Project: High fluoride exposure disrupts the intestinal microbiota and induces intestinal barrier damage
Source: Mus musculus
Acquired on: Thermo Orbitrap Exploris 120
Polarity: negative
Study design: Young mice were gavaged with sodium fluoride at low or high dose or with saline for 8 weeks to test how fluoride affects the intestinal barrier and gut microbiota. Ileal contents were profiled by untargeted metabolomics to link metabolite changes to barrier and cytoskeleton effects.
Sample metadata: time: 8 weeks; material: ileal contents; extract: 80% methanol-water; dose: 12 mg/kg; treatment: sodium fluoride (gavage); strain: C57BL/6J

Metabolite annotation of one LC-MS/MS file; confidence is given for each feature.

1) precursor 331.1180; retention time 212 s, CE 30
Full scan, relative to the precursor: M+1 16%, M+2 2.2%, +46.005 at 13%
(79.957,4) (80.965,2) (123.045,2) [C7H7O2-] (130.087,3) (257.118,56) [C16H17O3-]
(283.097,16) [C17H15O4-] (287.128,5) [C17H19O4-] (301.107,30) [C17H17O5-] (313.108,12) [C18H17O5-] (331.118,100) [C18H19O6- (precursor)]
Annotation: C18H19O6-; most likely C18H20O6 as [M-H]-. No structure assigned.

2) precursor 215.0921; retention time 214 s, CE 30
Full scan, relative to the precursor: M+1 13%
(55.949,5) (59.014,67) [C2H3O2-] (73.030,14) [C3H5O2-] (74.025,11) (79.957,19)
(80.965,44) (82.869,5) (111.081,16) [C7H11O-] (113.024,10) [C5H5O3-] (122.894,14)
(125.873,41) (127.870,15) (143.071,9) [C7H11O3-] (144.046,8) (153.092,66) [C9H13O2-]
(155.071,100) [C8H11O3-] (166.153,6) (168.887,21) (169.183,5) (171.103,22) [C9H15O3-]
(186.897,12) (193.207,5) (197.082,32) [C10H13O4-] (197.118,5) (199.851,5)
(215.092,91) [C10H15O5- (precursor)]
Annotation: Composition C10H15O5-; not identified further.

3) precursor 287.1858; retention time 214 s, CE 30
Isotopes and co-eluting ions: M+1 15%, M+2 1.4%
(80.965,1) (115.076,1) [C6H11O2-] (169.123,1) [C10H17O2-] (239.165,1) [C14H23O3-] (243.196,1) [C14H27O3-]
(269.176,1) [C15H25O4-] (287.185,100) [C15H27O5- (precursor)]
Annotation: Composition C15H27O5-; not identified further.

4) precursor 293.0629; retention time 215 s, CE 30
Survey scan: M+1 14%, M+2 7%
(80.965,2) [HO3S-] (96.960,2) [HO4S-] (124.007,53) [C2H6NO3S-] (128.035,2) [C5H6NO3-] (293.062,100) [C10H17N2O4S2- (precursor)]
Annotation: C10H17N2O4S2-; most likely C10H18N2O4S2 as [M-H]-. No structure assigned. Likely class: Carboxylic acids and derivatives.
Ranked candidates for C10H18N2O4S2 [M-H]-: CCC(C)C1=NC(C(=O)NCCS(=O)(=O)O)CS1, p=0.41; none of these, p=0.59

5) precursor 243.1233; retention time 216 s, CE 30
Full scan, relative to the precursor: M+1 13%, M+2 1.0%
(80.965,3) (153.128,1) [C10H17O-] (163.112,13) [C11H15O-] (181.088,4) [C10H13O3-] (181.123,11) [C11H17O2-]
(199.133,2) [C11H19O3-] (225.113,17) [C12H17O4-] (243.123,100) [C12H19O5- (precursor)]
Annotation: C12H19O5-; most likely C12H20O5 as [M-H]-. No structure assigned.
